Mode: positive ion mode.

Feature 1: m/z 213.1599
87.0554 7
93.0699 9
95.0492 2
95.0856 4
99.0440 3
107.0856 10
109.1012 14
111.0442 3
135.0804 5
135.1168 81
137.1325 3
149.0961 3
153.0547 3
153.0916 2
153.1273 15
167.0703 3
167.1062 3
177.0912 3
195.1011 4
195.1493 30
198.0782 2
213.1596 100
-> Composition C11H21N2O2+; not identified further. RT 3.3 min.
Peaks: 87.0554 C3H7N2O+ loss of C8H14O; 93.0699 C7H9+ loss of C4H12N2O2; 95.0856 C7H11+ loss of C4H10N2O2; 107.0856 C8H11+ loss of C3H10N2O2; 109.1012 C8H13+ loss of C3H8N2O2; 135.1168 C10H15+ loss of CH6N2O2; 153.1273 C10H17O+ loss of CH4N2O; 195.1493 C11H19N2O+ loss of H2O; 213.1596 C11H21N2O2+ (precursor)

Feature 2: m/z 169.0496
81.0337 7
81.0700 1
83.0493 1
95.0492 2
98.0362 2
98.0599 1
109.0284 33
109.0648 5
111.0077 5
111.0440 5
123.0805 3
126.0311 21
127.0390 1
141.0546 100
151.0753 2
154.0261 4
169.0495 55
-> Composition C8H9O4+; not identified further. RT 3.3 min.
Peaks: 81.0337 C5H5O+ loss of C3H4O3; 109.0284 C6H5O2+ loss of C2H4O2; 111.0077 C5H3O3+ loss of C3H6O; 111.0440 C6H7O2+ loss of C2H2O2; 126.0311 C6H6O3+•; 141.0546 C7H9O3+ loss of CO; 169.0495 C8H9O4+ (precursor)

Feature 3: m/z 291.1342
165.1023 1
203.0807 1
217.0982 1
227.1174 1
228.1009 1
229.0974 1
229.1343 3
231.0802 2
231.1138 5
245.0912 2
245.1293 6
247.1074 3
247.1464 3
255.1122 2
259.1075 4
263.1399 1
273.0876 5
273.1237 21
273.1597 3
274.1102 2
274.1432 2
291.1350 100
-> Composition C15H19N2O4+; not identified further. RT 3.3 min.
Peaks: 165.1023 C9H13N2O+ loss of C6H6O3; 203.0807 C11H11N2O2+ loss of C4H8O2; 227.1174 C14H15N2O+ loss of CH2O2 + H2O; 228.1009 C14H14NO2+ loss of CH5NO2; 229.0974 C13H13N2O2+ loss of C2H6O2; 229.1343 C14H17N2O+ loss of CH2O3; 231.1138 C13H15N2O2+ loss of C2H4O2; 245.0912 C13H13N2O3+ loss of C2H6O; 245.1293 C14H17N2O2+ loss of CH2O2; 247.1074 C13H15N2O3+ loss of C2H4O; 255.1122 C15H15N2O2+ loss of 2 H2O; 259.1075 C14H15N2O3+ loss of CH4O; 263.1399 C14H19N2O3+ loss of CO; 273.1237 C15H17N2O3+ loss of H2O; 291.1350 C15H19N2O4+ (precursor)

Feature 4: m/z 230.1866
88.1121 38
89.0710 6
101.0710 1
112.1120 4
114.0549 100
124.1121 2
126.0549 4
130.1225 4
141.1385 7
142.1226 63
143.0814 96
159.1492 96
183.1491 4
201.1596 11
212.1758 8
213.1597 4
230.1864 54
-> C11H24N3O2+; most likely C11H23N3O2 as [M+H]+. No structure assigned. Class: Carboxylic acids and derivatives. RT 3.4 min.
Peaks: 88.1121 C5H14N+ loss of C6H10N2O2; 89.0710 C3H9N2O+ loss of C8H15NO; 114.0549 C5H8NO2+ loss of C6H16N2; 126.0549 C6H8NO2+ loss of C5H16N2; 141.1385 C8H17N2+ loss of C3H7NO2; 142.1226 C8H16NO+ loss of C3H8N2O; 143.0814 C6H11N2O2+ loss of C5H13N; 159.1492 C8H19N2O+ loss of C3H5NO; 183.1491 C10H19N2O+ loss of CH5NO; 201.1596 C10H21N2O2+ loss of CH3N; 212.1758 C11H22N3O+ loss of H2O; 213.1597 C11H21N2O2+ loss of NH3; 230.1864 C11H24N3O2+ (precursor)

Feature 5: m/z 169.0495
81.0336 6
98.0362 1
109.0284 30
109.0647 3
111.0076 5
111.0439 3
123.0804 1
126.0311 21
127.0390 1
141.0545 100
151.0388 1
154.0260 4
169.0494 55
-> C8H9O4+; most likely C8H8O4 as [M+H]+. No structure assigned. RT 3.4 min.
Peaks: 81.0336 C5H5O+ loss of C3H4O3; 109.0284 C6H5O2+ loss of C2H4O2; 111.0076 C5H3O3+ loss of C3H6O; 126.0311 C6H6O3+•; 141.0545 C7H9O3+ loss of CO; 169.0494 C8H9O4+ (precursor)
Possible structures for C8H8O4 [M+H]+ (probability): 2,6-Dimethoxyquinone, COC1=CC(=O)C=C(OC)C1=O 30%; 2,5-Dimethoxy-1,4-benzoquinone, COC1=CC(=O)C(OC)=CC1=O 17%; 4,5-dimethoxycyclohexa-3,5-diene-1,2-dione, COC1=CC(=O)C(=O)C=C1OC 9%; 3,5-dimethoxycyclohexa-3,5-diene-1,2-dione, COC1=CC(=O)C(=O)C(OC)=C1 5%; none of these 39%

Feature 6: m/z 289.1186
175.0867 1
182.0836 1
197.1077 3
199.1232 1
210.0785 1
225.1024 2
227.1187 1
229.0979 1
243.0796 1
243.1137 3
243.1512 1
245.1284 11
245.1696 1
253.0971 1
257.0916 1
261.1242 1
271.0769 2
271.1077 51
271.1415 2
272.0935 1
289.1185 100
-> C15H17N2O4+; most likely C15H16N2O4 as [M+H]+. No structure assigned. RT 3.5 min.
Peaks: 197.1077 C13H13N2+ loss of C2H4O4; 225.1024 C14H13N2O+ loss of CH2O2 + H2O; 243.1137 C14H15N2O2+ loss of CH2O2; 245.1284 C14H17N2O2+ loss of CO2; 271.1077 C15H15N2O3+ loss of H2O; 289.1185 C15H17N2O4+ (precursor)

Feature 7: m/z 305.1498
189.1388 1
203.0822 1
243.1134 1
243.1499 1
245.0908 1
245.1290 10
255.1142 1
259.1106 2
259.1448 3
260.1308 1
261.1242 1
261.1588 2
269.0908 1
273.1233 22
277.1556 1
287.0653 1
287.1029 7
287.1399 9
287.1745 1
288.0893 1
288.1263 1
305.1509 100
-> Composition C16H21N2O4+; not identified further. RT 3.5 min.
Peaks: 189.1388 C12H17N2+ loss of C4H4O4; 203.0822 C11H11N2O2+ loss of C5H10O2; 243.1134 C14H15N2O2+ loss of C2H6O2; 243.1499 C15H19N2O+ loss of CH2O3; 245.1290 C14H17N2O2+ loss of C2H4O2; 259.1448 C15H19N2O2+ loss of CH2O2; 261.1242 C14H17N2O3+ loss of C2H4O; 261.1588 C15H21N2O2+ loss of CO2; 273.1233 C15H17N2O3+ loss of CH4O; 277.1556 C15H21N2O3+ loss of CO; 287.1399 C16H19N2O3+ loss of H2O; 305.1509 C16H21N2O4+ (precursor)

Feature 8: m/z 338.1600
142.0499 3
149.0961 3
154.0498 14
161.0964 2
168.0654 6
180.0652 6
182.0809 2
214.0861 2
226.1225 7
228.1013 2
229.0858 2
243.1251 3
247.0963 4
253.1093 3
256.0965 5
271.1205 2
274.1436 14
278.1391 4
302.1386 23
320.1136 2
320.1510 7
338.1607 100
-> C17H24NO6+; most likely C17H23NO6 as [M+H]+. No structure assigned. RT 3.6 min.
Peaks: 142.0499 C6H8NO3+ loss of C11H16O3; 149.0961 C10H13O+ loss of C7H11NO5; 154.0498 C7H8NO3+ loss of C10H16O3; 161.0964 C11H13O+ loss of C6H11NO5; 168.0654 C8H10NO3+ loss of C9H14O3; 180.0652 C9H10NO3+ loss of C8H14O3; 182.0809 C9H12NO3+ loss of C8H12O3; 226.1225 C15H16NO+ loss of C2H8O5; 228.1013 C14H14NO2+ loss of C3H10O4; 229.0858 C14H13O3+ loss of C3H11NO3; 243.1251 C15H17NO2+•; 247.0963 C14H15O4+ loss of C3H9NO2; 253.1093 C16H15NO2+•; 256.0965 C15H14NO3+ loss of C2H10O3; 274.1436 C16H20NO3+ loss of CH2O2 + H2O; 278.1391 C15H20NO4+ loss of C2H4O2; 302.1386 C17H20NO4+ loss of 2 H2O; 338.1607 C17H24NO6+ (precursor)

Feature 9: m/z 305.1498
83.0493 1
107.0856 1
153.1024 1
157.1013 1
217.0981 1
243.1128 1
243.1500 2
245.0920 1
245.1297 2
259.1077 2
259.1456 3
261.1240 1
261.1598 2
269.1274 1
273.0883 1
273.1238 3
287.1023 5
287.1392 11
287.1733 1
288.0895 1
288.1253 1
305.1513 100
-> Composition C16H21N2O4+; not identified further. RT 3.7 min.
Peaks: 83.0493 C5H7O+; 107.0856 C8H11+ loss of C8H10N2O4; 153.1024 C8H13N2O+ loss of C8H8O3; 157.1013 C12H13+ loss of C4H8N2O4; 217.0981 C12H13N2O2+ loss of C4H8O2; 243.1128 C14H15N2O2+ loss of C2H6O2; 243.1500 C15H19N2O+ loss of CH2O3; 245.0920 C13H13N2O3+ loss of C3H8O; 259.1077 C14H15N2O3+ loss of C2H6O; 261.1240 C14H17N2O3+ loss of C2H4O; 261.1598 C15H21N2O2+ loss of CO2; 273.1238 C15H17N2O3+ loss of CH4O; 287.1392 C16H19N2O3+ loss of H2O; 305.1513 C16H21N2O4+ (precursor)

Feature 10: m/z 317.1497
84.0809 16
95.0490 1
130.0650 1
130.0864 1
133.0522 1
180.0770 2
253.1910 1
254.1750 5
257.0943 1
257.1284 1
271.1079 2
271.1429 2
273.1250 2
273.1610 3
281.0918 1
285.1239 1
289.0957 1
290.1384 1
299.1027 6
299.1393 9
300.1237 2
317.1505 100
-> Composition C17H21N2O4+; not identified further. RT 3.7 min.
Peaks: 84.0809 C5H10N+; 95.0490 C6H7O+; 130.0650 C9H8N+ loss of C8H13NO4; 130.0864 C6H12NO2+ loss of C11H9NO2; 257.1284 C15H17N2O2+ loss of C2H4O2; 271.1079 C15H15N2O3+ loss of C2H6O; 285.1239 C16H17N2O3+ loss of CH4O; 290.1384 C16H20NO4+ loss of HCN; 299.1393 C17H19N2O3+ loss of H2O; 300.1237 C17H18NO4+ loss of NH3; 317.1505 C17H21N2O4+ (precursor)

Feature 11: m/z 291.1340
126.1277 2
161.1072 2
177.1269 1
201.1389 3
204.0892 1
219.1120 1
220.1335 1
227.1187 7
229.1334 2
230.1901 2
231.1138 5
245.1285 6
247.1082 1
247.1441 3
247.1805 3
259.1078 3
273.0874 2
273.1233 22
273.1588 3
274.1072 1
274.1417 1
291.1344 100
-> Composition C15H19N2O4+; not identified further. RT 3.7 min.
Peaks: 161.1072 C10H13N2+ loss of C5H6O4; 177.1269 C12H17O+ loss of C3H2N2O3; 201.1389 C13H17N2+ loss of C2H2O4; 219.1120 C12H15N2O2+ loss of C3H4O2; 220.1335 C13H18NO2+ loss of C2HNO2; 227.1187 C14H15N2O+ loss of CH2O2 + H2O; 229.1334 C14H17N2O+ loss of CH2O3; 231.1138 C13H15N2O2+ loss of C2H4O2; 245.1285 C14H17N2O2+ loss of CH2O2; 247.1082 C13H15N2O3+ loss of C2H4O; 247.1441 C14H19N2O2+ loss of CO2; 259.1078 C14H15N2O3+ loss of CH4O; 273.1233 C15H17N2O3+ loss of H2O; 274.1072 C15H16NO4+ loss of NH3; 291.1344 C15H19N2O4+ (precursor)

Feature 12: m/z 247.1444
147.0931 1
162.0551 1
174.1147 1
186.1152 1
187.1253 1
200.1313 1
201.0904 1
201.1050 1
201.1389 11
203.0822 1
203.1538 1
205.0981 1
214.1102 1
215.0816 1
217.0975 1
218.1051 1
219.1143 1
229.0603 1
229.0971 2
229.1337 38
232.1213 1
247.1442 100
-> Composition C14H19N2O2+; not identified further. RT 3.8 min.
Peaks: 201.1389 C13H17N2+ loss of CH2O2; 229.1337 C14H17N2O+ loss of H2O; 247.1442 C14H19N2O2+ (precursor)

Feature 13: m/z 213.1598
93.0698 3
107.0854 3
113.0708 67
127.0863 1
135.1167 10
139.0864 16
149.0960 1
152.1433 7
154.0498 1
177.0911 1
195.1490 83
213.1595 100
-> Composition C11H21N2O2+; not identified further. RT 3.8 min.
Peaks: 113.0708 C5H9N2O+ loss of C6H12O; 135.1167 C10H15+ loss of CH6N2O2; 139.0864 C7H11N2O+ loss of C4H10O; 152.1433 C10H18N+ loss of CH3NO2; 195.1490 C11H19N2O+ loss of H2O; 213.1595 C11H21N2O2+ (precursor)

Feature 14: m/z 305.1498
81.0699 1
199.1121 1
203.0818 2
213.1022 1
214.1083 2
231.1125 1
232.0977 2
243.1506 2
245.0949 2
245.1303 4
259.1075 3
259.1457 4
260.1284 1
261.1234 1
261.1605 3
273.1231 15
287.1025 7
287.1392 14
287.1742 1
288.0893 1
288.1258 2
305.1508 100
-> Composition C16H21N2O4+; not identified further. RT 3.9 min.
Peaks: 81.0699 C6H9+; 199.1121 C14H15O+ loss of C2H6N2O3; 203.0818 C11H11N2O2+ loss of C5H10O2; 213.1022 C13H13N2O+ loss of C3H8O3; 214.1083 C10H16NO4+ loss of C6H5N; 231.1125 C13H15N2O2+ loss of C3H6O2; 232.0977 C13H14NO3+ loss of C3H7NO; 259.1075 C14H15N2O3+ loss of C2H6O; 260.1284 C15H18NO3+ loss of CH3NO; 261.1234 C14H17N2O3+ loss of C2H4O; 261.1605 C15H21N2O2+ loss of CO2; 273.1231 C15H17N2O3+ loss of CH4O; 287.1392 C16H19N2O3+ loss of H2O; 305.1508 C16H21N2O4+ (precursor)

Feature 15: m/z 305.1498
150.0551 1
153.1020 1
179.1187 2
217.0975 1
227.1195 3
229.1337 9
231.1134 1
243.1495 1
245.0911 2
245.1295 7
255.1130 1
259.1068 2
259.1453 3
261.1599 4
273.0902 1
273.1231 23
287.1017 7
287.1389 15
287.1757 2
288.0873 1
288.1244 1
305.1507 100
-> Composition C16H21N2O4+; not identified further. RT 4.0 min.
Peaks: 150.0551 C8H8NO2+ loss of C8H13NO2; 153.1020 C8H13N2O+ loss of C8H8O3; 179.1187 C10H15N2O+ loss of C6H6O3; 217.0975 C12H13N2O2+ loss of C4H8O2; 229.1337 C14H17N2O+ loss of C2H4O3; 231.1134 C13H15N2O2+ loss of C3H6O2; 243.1495 C15H19N2O+ loss of CH2O3; 245.0911 C13H13N2O3+ loss of C3H8O; 245.1295 C14H17N2O2+ loss of C2H4O2; 255.1130 C15H15N2O2+ loss of CH6O2; 259.1068 C14H15N2O3+ loss of C2H6O; 261.1599 C15H21N2O2+ loss of CO2; 273.1231 C15H17N2O3+ loss of CH4O; 287.1389 C16H19N2O3+ loss of H2O; 305.1507 C16H21N2O4+ (precursor)

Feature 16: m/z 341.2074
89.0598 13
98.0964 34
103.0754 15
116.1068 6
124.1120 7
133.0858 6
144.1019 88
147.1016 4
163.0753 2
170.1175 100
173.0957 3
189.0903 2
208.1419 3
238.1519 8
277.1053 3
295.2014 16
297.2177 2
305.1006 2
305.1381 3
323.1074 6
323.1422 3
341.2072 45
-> Perindoprilat, CCCC(NC(C)C(=O)N1C(C(=O)O)CC2CCCCC21)C(=O)O or a close isomer (C17H28N2O5, [M+H]+). Class: Carboxylic acids and derivatives. RT 4.0 min.
Peaks: 98.0964 C6H12N+; 103.0754 C5H11O2+; 116.1068 C6H14NO+; 124.1120 C8H14N+; 144.1019 C7H14NO2+ loss of C10H15NO3; 170.1175 C9H16NO2+ loss of C8H13NO3; 295.2014 C16H27N2O3+ loss of CH2O2; 341.2072 C17H29N2O5+ (precursor)
Possible structures for C17H28N2O5 [M+H]+ (probability): Perindoprilat, CCCC(NC(C)C(=O)N1C(C(=O)O)CC2CCCCC21)C(=O)O 94%; none of these 6%

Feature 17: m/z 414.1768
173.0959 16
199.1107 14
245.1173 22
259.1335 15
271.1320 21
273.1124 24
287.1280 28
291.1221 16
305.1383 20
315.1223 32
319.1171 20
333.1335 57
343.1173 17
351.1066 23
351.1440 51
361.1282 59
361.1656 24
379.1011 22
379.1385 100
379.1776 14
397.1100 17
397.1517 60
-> C19H28NO9+; most likely C19H24O9 as [M+NH4]+. No structure assigned. RT 4.0 min.
Peaks: 173.0959 C12H13O+; 245.1173 C15H17O3+ loss of C4H11NO6; 259.1335 C16H19O3+ loss of C3H9NO6; 271.1320 C17H19O3+ loss of C2H9NO6; 273.1124 C16H17O4+ loss of C3H11NO5; 287.1280 C17H19O4+ loss of C2H9NO5; 291.1221 C16H19O5+ loss of C3H9NO4; 305.1383 C17H21O5+ loss of C2H7NO4; 315.1223 C18H19O5+ loss of CH9NO4; 319.1171 C17H19O6+ loss of C2H9NO3; 333.1335 C18H21O6+ loss of CH7NO3; 343.1173 C19H19O6+ loss of H9NO3; 351.1066 C17H19O8+ loss of C2H9NO; 351.1440 C18H23O7+ loss of CH5NO2; 361.1282 C19H21O7+ loss of 2 H2O + NH3; 379.1385 C19H23O8+ loss of H2O + NH3

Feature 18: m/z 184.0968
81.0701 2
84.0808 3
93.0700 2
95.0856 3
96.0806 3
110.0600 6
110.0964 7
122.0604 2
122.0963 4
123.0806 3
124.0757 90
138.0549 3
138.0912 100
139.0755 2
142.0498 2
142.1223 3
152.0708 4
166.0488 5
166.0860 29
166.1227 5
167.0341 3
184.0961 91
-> Composition C9H14NO3+; not identified further. RT 4.1 min.
Peaks: 110.0600 C6H8NO+ loss of C3H6O2; 110.0964 C7H12N+ loss of C2H2O3; 124.0757 C7H10NO+ loss of C2H4O2; 138.0912 C8H12NO+ loss of CH2O2; 152.0708 C8H10NO2+ loss of CH4O; 166.0860 C9H12NO2+ loss of H2O; 184.0961 C9H14NO3+ (precursor)

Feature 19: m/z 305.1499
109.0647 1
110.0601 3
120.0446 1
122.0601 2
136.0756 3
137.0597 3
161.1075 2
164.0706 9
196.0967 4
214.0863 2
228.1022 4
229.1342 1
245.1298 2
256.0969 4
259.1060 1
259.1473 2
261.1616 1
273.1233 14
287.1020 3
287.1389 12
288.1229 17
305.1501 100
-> Composition C16H21N2O4+; not identified further. RT 4.1 min.
Peaks: 109.0647 C7H9O+ loss of C9H12N2O3; 110.0601 C6H8NO+ loss of C10H13NO3; 120.0446 C7H6NO+ loss of C9H15NO3; 122.0601 C7H8NO+ loss of C9H13NO3; 136.0756 C8H10NO+ loss of C8H11NO3; 137.0597 C8H9O2+ loss of C8H12N2O2; 161.1075 C10H13N2+ loss of C6H8O4; 164.0706 C9H10NO2+ loss of C7H11NO2; 196.0967 C10H14NO3+ loss of C6H7NO; 214.0863 C13H12NO2+ loss of C3H9NO2; 228.1022 C14H14NO2+ loss of C2H7NO2; 229.1342 C14H17N2O+ loss of C2H4O3; 256.0969 C15H14NO3+ loss of CH7NO; 273.1233 C15H17N2O3+ loss of CH4O; 287.1389 C16H19N2O3+ loss of H2O; 288.1229 C16H18NO4+ loss of NH3; 305.1501 C16H21N2O4+ (precursor)

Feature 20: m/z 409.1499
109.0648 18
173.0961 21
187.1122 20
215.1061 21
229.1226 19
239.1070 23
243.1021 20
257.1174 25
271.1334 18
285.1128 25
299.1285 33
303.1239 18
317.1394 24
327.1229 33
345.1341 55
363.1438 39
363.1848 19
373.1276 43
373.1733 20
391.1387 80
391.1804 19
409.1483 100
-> Composition C20H25O9+; not identified further. RT 4.2 min.
Peaks: 109.0648 C7H9O+; 173.0961 C12H13O+; 187.1122 C13H15O+; 215.1061 C14H15O2+ loss of C6H10O7; 229.1226 C15H17O2+ loss of C5H8O7; 239.1070 C16H15O2+ loss of C4H10O7; 243.1021 C15H15O3+ loss of C5H10O6; 257.1174 C16H17O3+ loss of C4H8O6; 271.1334 C17H19O3+ loss of C3H6O6; 285.1128 C17H17O4+ loss of C3H8O5; 299.1285 C18H19O4+ loss of C2H6O5; 317.1394 C18H21O5+ loss of C2H4O4; 327.1229 C19H19O5+ loss of CH6O4; 345.1341 C19H21O6+ loss of CH2O2 + H2O; 363.1438 C19H23O7+ loss of CH2O2; 373.1276 C20H21O7+ loss of 2 H2O; 391.1387 C20H23O8+ loss of H2O; 409.1483 C20H25O9+ (precursor)

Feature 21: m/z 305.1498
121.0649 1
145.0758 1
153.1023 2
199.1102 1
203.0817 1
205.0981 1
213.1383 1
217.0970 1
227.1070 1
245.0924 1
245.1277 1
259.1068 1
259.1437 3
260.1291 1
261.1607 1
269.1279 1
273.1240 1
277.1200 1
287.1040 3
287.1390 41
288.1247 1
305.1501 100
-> Composition C16H21N2O4+; not identified further. RT 4.2 min.
Peaks: 153.1023 C8H13N2O+ loss of C8H8O3; 259.1437 C15H19N2O2+ loss of CH2O2; 287.1390 C16H19N2O3+ loss of H2O; 305.1501 C16H21N2O4+ (precursor)
Possible structures for C16H20N2O4 [M+H]+ (probability): CC1CC2OC(=O)C3(CCN=N3)C2C(O)C2(C)C(=O)C=CC12 8%; CCC1C(=O)NC(C=C2NC(=O)C(CCC(=O)O)=C2C)=C1C 5%; CCC1=C(C=C2NC(=O)C(CCC(=O)O)=C2C)NC(=O)C1C 4%; none of these 83%

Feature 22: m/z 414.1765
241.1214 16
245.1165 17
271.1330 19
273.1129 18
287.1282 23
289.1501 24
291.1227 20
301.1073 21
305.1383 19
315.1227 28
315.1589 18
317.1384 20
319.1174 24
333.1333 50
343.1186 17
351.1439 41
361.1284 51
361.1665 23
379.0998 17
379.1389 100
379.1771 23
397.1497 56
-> C19H28NO9+; most likely C19H24O9 as [M+NH4]+. No structure assigned. RT 4.4 min.
Peaks: 241.1214 C16H17O2+ loss of C3H11NO7; 245.1165 C15H17O3+ loss of C4H11NO6; 271.1330 C17H19O3+ loss of C2H9NO6; 273.1129 C16H17O4+ loss of C3H11NO5; 287.1282 C17H19O4+ loss of C2H9NO5; 291.1227 C16H19O5+ loss of C3H9NO4; 301.1073 C17H17O5+ loss of C2H11NO4; 305.1383 C17H21O5+ loss of C2H7NO4; 315.1227 C18H19O5+ loss of CH9NO4; 317.1384 C18H21O5+ loss of CH7NO4; 319.1174 C17H19O6+ loss of C2H9NO3; 333.1333 C18H21O6+ loss of CH7NO3; 343.1186 C19H19O6+ loss of H9NO3; 351.1439 C18H23O7+ loss of CH5NO2; 361.1284 C19H21O7+ loss of 2 H2O + NH3; 379.1389 C19H23O8+ loss of H2O + NH3; 397.1497 C19H25O9+ loss of NH3

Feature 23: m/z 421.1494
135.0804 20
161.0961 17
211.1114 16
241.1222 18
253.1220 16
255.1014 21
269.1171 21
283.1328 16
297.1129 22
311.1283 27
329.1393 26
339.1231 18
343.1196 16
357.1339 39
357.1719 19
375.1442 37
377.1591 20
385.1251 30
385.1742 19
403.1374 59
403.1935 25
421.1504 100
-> Tentative composition C21H25O9+. RT 4.4 min.
Peaks: 161.0961 C11H13O+; 211.1114 C15H15O+; 241.1222 C16H17O2+ loss of C5H8O7; 253.1220 C17H17O2+ loss of C4H8O7; 255.1014 C16H15O3+ loss of C5H10O6; 269.1171 C17H17O3+ loss of C4H8O6; 283.1328 C18H19O3+ loss of C3H6O6; 297.1129 C18H17O4+ loss of C3H8O5; 311.1283 C19H19O4+ loss of C2H6O5; 329.1393 C19H21O5+ loss of C2H4O4; 339.1231 C20H19O5+ loss of CH6O4; 357.1339 C20H21O6+ loss of CH2O2 + H2O; 375.1442 C20H23O7+ loss of CH2O2; 377.1591 C20H25O7+ loss of CO2; 403.1374 C21H23O8+ loss of H2O; 421.1504 C21H25O9+ (precursor)

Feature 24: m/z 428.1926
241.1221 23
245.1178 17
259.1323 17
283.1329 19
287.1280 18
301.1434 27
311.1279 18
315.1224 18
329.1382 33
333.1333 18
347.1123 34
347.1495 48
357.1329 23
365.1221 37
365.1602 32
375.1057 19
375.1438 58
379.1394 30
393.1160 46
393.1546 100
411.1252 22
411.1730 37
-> C20H30NO9+; most likely C20H26O9 as [M+NH4]+. No structure assigned. RT 4.4 min.
Peaks: 245.1178 C15H17O3+ loss of C5H13NO6; 259.1323 C16H19O3+ loss of C4H11NO6; 283.1329 C18H19O3+ loss of C2H11NO6; 287.1280 C17H19O4+ loss of C3H11NO5; 301.1434 C18H21O4+ loss of C2H9NO5; 311.1279 C19H19O4+ loss of CH11NO5; 315.1224 C18H19O5+ loss of C2H11NO4; 329.1382 C19H21O5+ loss of CH9NO4; 333.1333 C18H21O6+ loss of C2H9NO3; 347.1123 C18H19O7+ loss of C2H11NO2; 347.1495 C19H23O6+ loss of CH7NO3; 357.1329 C20H21O6+ loss of H9NO3; 365.1221 C18H21O8+ loss of C2H9NO; 365.1602 C19H25O7+ loss of CH5NO2; 375.1438 C20H23O7+ loss of 2 H2O + NH3; 379.1394 C19H23O8+ loss of CH7NO; 393.1546 C20H25O8+ loss of H2O + NH3

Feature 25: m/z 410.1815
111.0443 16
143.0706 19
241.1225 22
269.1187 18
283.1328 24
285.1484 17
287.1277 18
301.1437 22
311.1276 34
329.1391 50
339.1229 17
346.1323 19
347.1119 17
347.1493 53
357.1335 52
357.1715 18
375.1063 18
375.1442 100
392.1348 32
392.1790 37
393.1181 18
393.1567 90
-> C20H28NO8+; most likely C20H24O8 as [M+NH4]+. No structure assigned. RT 4.6 min.
Peaks: 111.0443 C6H7O2+; 143.0706 C7H11O3+; 241.1225 C16H17O2+ loss of C4H11NO6; 283.1328 C18H19O3+ loss of C2H9NO5; 285.1484 C18H21O3+ loss of C2H7NO5; 287.1277 C17H19O4+ loss of C3H9NO4; 301.1437 C18H21O4+ loss of C2H7NO4; 311.1276 C19H19O4+ loss of CH9NO4; 329.1391 C19H21O5+ loss of CH7NO3; 339.1229 C20H19O5+ loss of H9NO3; 347.1119 C18H19O7+ loss of C2H9NO; 347.1493 C19H23O6+ loss of CH5NO2; 357.1335 C20H21O6+ loss of 2 H2O + NH3; 375.1442 C20H23O7+ loss of H2O + NH3

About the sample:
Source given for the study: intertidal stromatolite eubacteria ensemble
Acquired on: Q Exactive
Study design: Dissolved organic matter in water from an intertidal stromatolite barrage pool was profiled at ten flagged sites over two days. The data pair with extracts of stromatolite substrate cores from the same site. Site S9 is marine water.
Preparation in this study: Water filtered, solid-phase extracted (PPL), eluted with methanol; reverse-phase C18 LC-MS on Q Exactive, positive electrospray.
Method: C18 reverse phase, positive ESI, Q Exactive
Site: S4
Material: pool water (dissolved organic matter)
Setting: stromatolite barrage pool
Study: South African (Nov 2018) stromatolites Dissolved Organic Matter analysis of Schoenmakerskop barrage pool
